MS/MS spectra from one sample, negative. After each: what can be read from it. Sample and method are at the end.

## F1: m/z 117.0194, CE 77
strong (>30%): 73.030 [C3H5O2- (loss of CO2)] 99.926 117.020 [precursor]
medium (5-30%): 93.996 99.009 [C4H3O3- (loss of H2O)] 110.909
Assignment: Composition C4H5O4-; not identified further. Confidence 1.00. RT 12.7 min.

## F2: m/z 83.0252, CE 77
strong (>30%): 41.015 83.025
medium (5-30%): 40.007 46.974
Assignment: Composition C3H3N2O-; not identified further. Confidence 1.00. RT 12.7 min.

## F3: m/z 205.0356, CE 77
strong (>30%): 125.024 [C6H5O3- (loss of CH4O4)]
medium (5-30%): 87.009 [C3H3O3- (loss of C4H6O4)] 101.024 [C4H5O3- (loss of C3H4O4)] 120.869 155.841
Assignment: Likely formula C7H10O7 ([M-H]-, ion C7H9O7-). Confidence 0.92. RT 12.7 min.
Candidates for C7H10O7 [M-H]-, with the chance of each: 2-methylcitrate, CC(C(=O)O)C(O)(CC(=O)O)C(=O)O, p=0.47; Homocitric acid, O=C(O)CCC(O)(CC(=O)O)C(=O)O, p=0.34; something else, p=0.19

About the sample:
Species: Escherichia coli
MS platform: Thermo Orbitrap Exploris 240
This injection: dose: 4x MIC; strain: clinical isolate; time: 0 h; material: bacterial cell pellet
Project: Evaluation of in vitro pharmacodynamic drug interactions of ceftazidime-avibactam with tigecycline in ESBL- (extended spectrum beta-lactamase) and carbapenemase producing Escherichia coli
